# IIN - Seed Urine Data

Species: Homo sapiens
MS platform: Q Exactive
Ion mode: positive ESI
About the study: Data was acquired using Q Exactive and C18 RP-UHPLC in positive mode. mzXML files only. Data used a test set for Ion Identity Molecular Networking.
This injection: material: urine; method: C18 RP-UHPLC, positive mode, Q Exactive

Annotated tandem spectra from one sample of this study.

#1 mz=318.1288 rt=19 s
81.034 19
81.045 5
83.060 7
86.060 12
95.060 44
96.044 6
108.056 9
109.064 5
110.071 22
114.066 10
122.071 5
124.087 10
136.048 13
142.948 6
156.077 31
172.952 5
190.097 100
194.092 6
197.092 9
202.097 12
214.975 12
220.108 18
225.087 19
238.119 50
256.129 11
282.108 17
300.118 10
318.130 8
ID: C12H20N3O7+; most likely C12H19N3O7 as [M+H]+. No structure assigned. Estimated probability 0.97.
Structure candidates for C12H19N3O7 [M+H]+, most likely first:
- <small>D</small>-Fructose-<small>L</small>-histidine, O=C(O)C(Cc1cnc[nH]1)NCC(=O)C(O)C(O)C(O)CO: 0.20
- N-(1-Deoxy-1-fructosyl)histidine, O=C(O)C(Cc1c[nH]cn1)NCC1(O)OC(CO)C(O)C1O: 0.12
- O=C(O)C(Cc1cnc[nH]1)NCC1(O)OCC(O)C(O)C1O: 0.05
- none of these: 0.63
Fragment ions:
- 81.034 C5H5O+
- 81.045 C4H5N2+
- 83.060 C4H7N2+
- 86.060 C4H8NO+
- 95.060 C5H7N2+
- 96.044 C5H6NO+
- 108.056 C5H6N3+
- 110.071 C5H8N3+
- 114.066 C4H8N3O+
- 122.071 C6H8N3+
- 124.087 C6H10N3+
- 156.077 C6H10N3O2+
- 190.097 C10H12N3O+
- 194.092 C9H12N3O2+
- 197.092 C9H13N2O3+
- 202.097 C11H12N3O+
- 220.108 C11H14N3O2+ (loss of CH6O5)
- 225.087 C10H13N2O4+ (loss of C2H7NO3)
- 238.119 C11H16N3O3+ (loss of CH4O4)
- 256.129 C11H18N3O4+ (loss of CH2O3)
- 282.108 C12H16N3O5+ (loss of 2 H2O)
- 300.118 C12H18N3O6+ (loss of H2O)
- 318.130 precursor

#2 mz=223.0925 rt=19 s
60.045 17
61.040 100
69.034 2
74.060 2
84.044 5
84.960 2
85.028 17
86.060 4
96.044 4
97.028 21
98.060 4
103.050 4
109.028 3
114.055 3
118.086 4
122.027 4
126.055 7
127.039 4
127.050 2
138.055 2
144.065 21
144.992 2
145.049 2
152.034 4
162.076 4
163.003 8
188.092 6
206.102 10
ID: C7H15N2O6+; most likely C7H14N2O6 as [M+H]+. No structure assigned. Class: Organooxygen compounds. Estimated probability 0.98.
Structure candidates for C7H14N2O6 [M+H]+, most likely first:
- NC(=O)NC1OC(CO)C(O)C(O)C1O: 0.50
- NC(=O)NC1OC(C(O)CO)C(O)C1O (in silico): 0.04
- none of these: 0.46
Fragment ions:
- 60.045 C2H6NO+
- 84.044 C4H6NO+
- 85.028 C4H5O2+
- 86.060 C4H8NO+
- 97.028 C5H5O2+
- 118.086 C5H12NO2+
- 126.055 C6H8NO2+ (loss of CH7NO4)
- 127.039 C6H7O3+ (loss of CH8N2O3)
- 144.065 C6H10NO3+ (loss of CH5NO3)
- 162.076 C6H12NO4+ (loss of CH3NO2)

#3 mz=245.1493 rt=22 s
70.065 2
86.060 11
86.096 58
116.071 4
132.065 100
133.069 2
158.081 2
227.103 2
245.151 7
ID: Composition C11H21N2O4+; not identified further. Class: Carboxylic acids and derivatives. Estimated probability 1.00.
Fragment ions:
- 86.060 C4H8NO+
- 86.096 C5H12N+
- 132.065 C5H10NO3+
- 245.151 precursor

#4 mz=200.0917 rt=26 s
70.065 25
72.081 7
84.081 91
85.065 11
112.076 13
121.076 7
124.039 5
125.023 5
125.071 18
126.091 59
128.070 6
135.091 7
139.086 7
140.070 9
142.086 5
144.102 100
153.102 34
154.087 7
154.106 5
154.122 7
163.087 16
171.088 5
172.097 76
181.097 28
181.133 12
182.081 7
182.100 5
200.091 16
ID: Composition C9H14NO4+; not identified further. Estimated probability 1.00.
Fragment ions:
- 70.065 C4H8N+
- 72.081 C4H10N+
- 84.081 C5H10N+
- 85.065 C5H9O+
- 112.076 C6H10NO+ (loss of C3H4O3)
- 124.039 C6H6NO2+ (loss of C3H8O2)
- 125.023 C6H5O3+ (loss of C3H9NO)
- 126.091 C7H12NO+ (loss of C2H2O3)
- 128.070 C6H10NO2+ (loss of C3H4O2)
- 140.070 C7H10NO2+ (loss of C2H4O2)
- 142.086 C7H12NO2+ (loss of C2H2O2)
- 144.102 C7H14NO2+ (loss of C2O2)
- 154.087 C8H12NO2+ (loss of CH2O2)
- 172.097 C8H14NO3+ (loss of CO)
- 182.081 C9H12NO3+ (loss of H2O)
- 200.091 precursor

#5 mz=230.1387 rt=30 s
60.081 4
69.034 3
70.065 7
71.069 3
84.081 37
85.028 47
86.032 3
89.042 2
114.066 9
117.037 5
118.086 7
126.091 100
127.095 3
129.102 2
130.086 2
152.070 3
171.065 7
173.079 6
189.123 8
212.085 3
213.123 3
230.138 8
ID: CAR 4:1, C11H19NO4, [M+H]+; acylcarnitine by its class-specific fragments.
Fragment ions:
- 70.065 C4H8N+
- 84.081 C5H10N+
- 85.028 C4H5O2+
- 118.086 C5H12NO2+
- 126.091 C7H12NO+
- 171.065 C8H11O4+ (loss of C3H9N)
- 230.138 precursor

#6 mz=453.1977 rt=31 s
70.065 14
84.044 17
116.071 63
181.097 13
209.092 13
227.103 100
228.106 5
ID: Composition C20H29N4O8+; not identified further. Estimated probability 0.93.
Fragment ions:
- 70.065 C4H8N+
- 84.044 C4H6NO+
- 116.071 C5H10NO2+
- 181.097 C9H13N2O2+
- 209.092 C10H13N2O3+
- 227.103 C10H15N2O4+

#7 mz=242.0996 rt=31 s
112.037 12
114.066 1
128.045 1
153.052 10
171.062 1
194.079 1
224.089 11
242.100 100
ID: Neutral formula C9H17NO5 ([M+Na]+); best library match pantothenic acid, SMILES CC(C)(CO)C(O)C(=O)NCCC(=O)O.
Fragment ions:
- 112.037 C3H7NNaO2+
- 153.052 C6H10NaO3+ (loss of C3H7NO2)
- 171.062 C6H12NaO4+ (loss of C3H5NO)
- 194.079 C8H13NNaO3+ (loss of CH4O2)
- 224.089 C9H15NNaO4+ (loss of H2O)
- 242.100 precursor

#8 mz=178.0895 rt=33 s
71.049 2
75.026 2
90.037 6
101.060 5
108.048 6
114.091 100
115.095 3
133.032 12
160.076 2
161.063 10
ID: C7H16NO2S+; most likely C7H15NO2S as [M+H]+. No structure assigned. Estimated probability 0.98.
Fragment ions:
- 90.037 C3H8NS+ (loss of C4H8O2)
- 101.060 C5H9O2+ (loss of C2H7NS)
- 108.048 C3H10NOS+ (loss of C4H6O)
- 114.091 C6H12NO+ (loss of CH4OS)
- 133.032 C5H9O2S+ (loss of C2H7N)
- 161.063 C7H13O2S+ (loss of NH3)

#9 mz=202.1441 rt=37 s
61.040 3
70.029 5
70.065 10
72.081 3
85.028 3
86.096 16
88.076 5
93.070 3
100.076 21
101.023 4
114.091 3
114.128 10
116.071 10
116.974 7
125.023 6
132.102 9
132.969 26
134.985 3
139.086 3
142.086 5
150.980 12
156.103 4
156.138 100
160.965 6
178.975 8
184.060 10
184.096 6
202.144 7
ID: Composition C10H20NO3+; not identified further. Class: Carboxylic acids and derivatives. Estimated probability 0.95.
Fragment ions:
- 70.029 C3H4NO+
- 70.065 C4H8N+
- 86.096 C5H12N+
- 88.076 C4H10NO+
- 100.076 C5H10NO+
- 114.128 C7H16N+ (loss of C3H4O3)
- 116.071 C5H10NO2+ (loss of C5H10O)
- 132.102 C6H14NO2+ (loss of C4H6O)
- 142.086 C7H12NO2+ (loss of C3H8O)
- 156.138 C9H18NO+ (loss of CH2O2)
- 202.144 precursor

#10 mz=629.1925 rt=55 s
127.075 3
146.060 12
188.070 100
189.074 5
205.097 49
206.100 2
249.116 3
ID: Formula only (level 4): C32H31F3N2O6S, [M+H]+.
Fragment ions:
- 146.060 C9H8NO+
- 205.097 C11H13N2O2+

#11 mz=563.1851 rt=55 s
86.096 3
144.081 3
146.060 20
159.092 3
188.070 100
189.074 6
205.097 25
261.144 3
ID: No confident match or formula.

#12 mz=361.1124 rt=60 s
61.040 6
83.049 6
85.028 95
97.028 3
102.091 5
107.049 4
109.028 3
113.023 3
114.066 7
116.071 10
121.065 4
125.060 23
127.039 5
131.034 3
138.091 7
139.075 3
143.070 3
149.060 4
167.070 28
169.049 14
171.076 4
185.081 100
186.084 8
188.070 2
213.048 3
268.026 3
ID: C15H21O10+; most likely C15H20O10 as [M+H]+. No structure assigned. Class: Organooxygen compounds. Estimated probability 0.95.
Fragment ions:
- 83.049 C5H7O+
- 85.028 C4H5O2+
- 121.065 C8H9O+
- 125.060 C7H9O2+
- 127.039 C6H7O3+
- 167.070 C9H11O3+
- 169.049 C8H9O4+
- 185.081 C9H13O4+

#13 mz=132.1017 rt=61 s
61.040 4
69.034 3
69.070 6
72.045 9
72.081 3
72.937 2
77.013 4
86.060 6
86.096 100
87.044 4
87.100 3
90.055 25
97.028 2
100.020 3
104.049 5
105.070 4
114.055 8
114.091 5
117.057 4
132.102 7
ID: C6H14NO2+; most likely C6H13NO2 as [M+H]+. No structure assigned. Class: Carboxylic acids and derivatives. Estimated probability 0.93.
Structure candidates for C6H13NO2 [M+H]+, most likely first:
- 2-(propylamino)propanoic acid, CCCNC(C)C(=O)O: 0.05
- Leucine, CC(C)CC(N)C(=O)O: 0.05
- none of these: 0.90
Fragment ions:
- 69.070 C5H9+ (loss of CH5NO2)
- 72.045 C3H6NO+ (loss of C3H8O)
- 86.060 C4H8NO+ (loss of C2H6O)
- 86.096 C5H12N+ (loss of CH2O2)
- 90.055 C3H8NO2+ (loss of C3H6)
- 114.091 C6H12NO+ (loss of H2O)
- 132.102 precursor

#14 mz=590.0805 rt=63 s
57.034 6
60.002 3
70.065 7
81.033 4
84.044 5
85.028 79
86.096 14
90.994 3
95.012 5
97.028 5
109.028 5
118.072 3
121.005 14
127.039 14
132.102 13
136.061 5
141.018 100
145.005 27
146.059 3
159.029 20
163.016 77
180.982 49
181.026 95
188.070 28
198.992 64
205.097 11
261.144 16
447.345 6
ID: Composition C18H31Cl3NO14+; not identified further. Class: Organooxygen compounds. Estimated probability 0.99.
Fragment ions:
- 57.034 C3H5O+
- 85.028 C4H5O2+
- 95.012 C5H3O2+
- 97.028 C5H5O2+
- 109.028 C6H5O2+
- 121.005 C4H6ClO2+
- 127.039 C6H7O3+
- 141.018 C6H5O4+
- 145.005 C6H6ClO2+
- 159.029 C6H7O5+
- 163.016 C6H8ClO3+
- 180.982 C6H7Cl2O2+
- 181.026 C6H10ClO4+
- 188.070 C11H10NO2+
- 198.992 C6H9Cl2O3+

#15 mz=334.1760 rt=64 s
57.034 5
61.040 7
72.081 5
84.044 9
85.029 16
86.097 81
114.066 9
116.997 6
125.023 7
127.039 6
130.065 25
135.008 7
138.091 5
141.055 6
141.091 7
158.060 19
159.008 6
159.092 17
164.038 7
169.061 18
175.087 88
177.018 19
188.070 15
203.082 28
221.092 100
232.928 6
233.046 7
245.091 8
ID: C17H24N3O4+; most likely C17H23N3O4 as [M+H]+. No structure assigned. Estimated probability 0.92.
Structure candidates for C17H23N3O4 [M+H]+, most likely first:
- CC(C)CC(N)C(=O)NC(CC1C(=O)Nc2ccccc21)C(=O)O (in silico): 0.11
- none of these: 0.89
Fragment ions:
- 57.034 C3H5O+
- 72.081 C4H10N+
- 84.044 C4H6NO+
- 85.029 C4H5O2+
- 86.097 C5H12N+
- 114.066 C4H8N3O+
- 125.023 C6H5O3+
- 127.039 C6H7O3+
- 130.065 C9H8N+
- 138.091 C8H12NO+
- 141.055 C7H9O3+
- 141.091 C8H13O2+
- 158.060 C10H8NO+
- 159.092 C10H11N2+
- 169.061 C7H9N2O3+
- 175.087 C10H11N2O+
- 177.018 C9H5O4+
- 188.070 C11H10NO2+
- 203.082 C11H11N2O2+
- 221.092 C11H13N2O3+
- 245.091 C13H13N2O3+ (loss of C4H11NO)

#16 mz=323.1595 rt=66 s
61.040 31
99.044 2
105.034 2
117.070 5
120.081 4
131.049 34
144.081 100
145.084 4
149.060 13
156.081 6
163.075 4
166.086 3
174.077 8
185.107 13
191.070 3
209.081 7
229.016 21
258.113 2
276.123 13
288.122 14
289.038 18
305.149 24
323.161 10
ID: C16H23N2O5+; most likely C16H22N2O5 as [M+H]+. No structure assigned. Estimated probability 0.90.
Structure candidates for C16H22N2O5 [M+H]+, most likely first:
- OCC1OC(O)C(NCCc2c[nH]c3ccccc23)C(O)C1O (in silico): 0.07
- NCCc1cn(C2OC(CO)C(O)C(O)C2O)c2ccccc12: 0.06
- OCC1OC(NCCc2c[nH]c3ccccc23)C(O)C(O)C1O (in silico): 0.03
- none of these: 0.84
Fragment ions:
- 117.070 C9H9+
- 131.049 C9H7O+
- 144.081 C10H10N+
- 149.060 C9H9O2+
- 156.081 C11H10N+
- 174.077 C7H12NO4+
- 185.107 C12H13N2+
- 209.081 C11H13O4+
- 276.123 C15H18NO4+ (loss of CH5NO)
- 288.122 C16H18NO4+ (loss of H2O + NH3)
- 305.149 C16H21N2O4+ (loss of H2O)
- 323.161 precursor

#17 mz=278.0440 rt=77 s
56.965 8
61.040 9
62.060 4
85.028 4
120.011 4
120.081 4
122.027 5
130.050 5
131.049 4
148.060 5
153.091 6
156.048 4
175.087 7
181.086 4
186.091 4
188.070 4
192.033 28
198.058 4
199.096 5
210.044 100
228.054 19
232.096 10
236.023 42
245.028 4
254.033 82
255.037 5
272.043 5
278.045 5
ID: Unknown.

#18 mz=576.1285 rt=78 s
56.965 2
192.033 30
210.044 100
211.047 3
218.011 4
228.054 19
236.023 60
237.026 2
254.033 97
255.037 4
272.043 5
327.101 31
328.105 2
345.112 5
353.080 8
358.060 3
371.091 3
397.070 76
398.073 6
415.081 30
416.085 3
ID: Unassigned.

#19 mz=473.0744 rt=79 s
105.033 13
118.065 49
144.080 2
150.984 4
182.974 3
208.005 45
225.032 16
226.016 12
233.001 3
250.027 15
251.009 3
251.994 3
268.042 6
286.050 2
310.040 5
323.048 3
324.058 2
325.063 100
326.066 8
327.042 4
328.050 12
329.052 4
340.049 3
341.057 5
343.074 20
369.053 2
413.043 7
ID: Unassigned.

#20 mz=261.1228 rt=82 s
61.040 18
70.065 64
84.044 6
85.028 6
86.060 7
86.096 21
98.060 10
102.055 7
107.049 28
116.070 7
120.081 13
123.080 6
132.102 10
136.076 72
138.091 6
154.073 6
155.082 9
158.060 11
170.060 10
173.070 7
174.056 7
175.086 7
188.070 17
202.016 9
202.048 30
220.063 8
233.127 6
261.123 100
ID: cyclo(tyrosyl-prolyl), O=C1NC(Cc2ccc(O)cc2)C(=O)N2CCCC12 or a close isomer (C14H16N2O3, [M+H]+). Class: Carboxylic acids and derivatives. Estimated probability 1.00.
Structure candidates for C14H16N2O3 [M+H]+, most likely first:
- cyclo(tyrosyl-prolyl), O=C1NC(Cc2ccc(O)cc2)C(=O)N2CCCC12: 1.00
- none of these: 0.00
Fragment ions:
- 70.065 C4H8N+
- 84.044 C4H6NO+
- 85.028 C4H5O2+
- 86.060 C4H8NO+
- 86.096 C5H12N+
- 98.060 C5H8NO+
- 102.055 C4H8NO2+
- 107.049 C7H7O+
- 116.070 C5H10NO2+
- 120.081 C8H10N+
- 123.080 C8H11O+
- 136.076 C8H10NO+
- 138.091 C8H12NO+
- 155.082 C7H11N2O2+
- 158.060 C10H8NO+
- 170.060 C11H8NO+ (loss of C3H9NO2)
- 173.070 C10H9N2O+ (loss of C4H8O2)
- 175.086 C10H11N2O+ (loss of C4H6O2)
- 188.070 C11H10NO2+ (loss of C3H7NO)
- 233.127 C13H17N2O2+ (loss of CO)
- 261.123 precursor

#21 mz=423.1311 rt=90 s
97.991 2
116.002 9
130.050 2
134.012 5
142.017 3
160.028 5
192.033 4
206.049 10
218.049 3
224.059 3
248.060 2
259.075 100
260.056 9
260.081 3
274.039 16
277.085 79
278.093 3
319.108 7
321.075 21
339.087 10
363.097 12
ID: Unassigned.

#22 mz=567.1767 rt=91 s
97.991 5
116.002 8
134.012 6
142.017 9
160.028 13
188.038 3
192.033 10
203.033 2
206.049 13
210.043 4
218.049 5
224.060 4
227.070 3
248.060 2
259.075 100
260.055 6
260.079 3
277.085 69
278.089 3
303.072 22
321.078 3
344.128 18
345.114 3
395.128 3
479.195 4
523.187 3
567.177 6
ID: Not annotated.
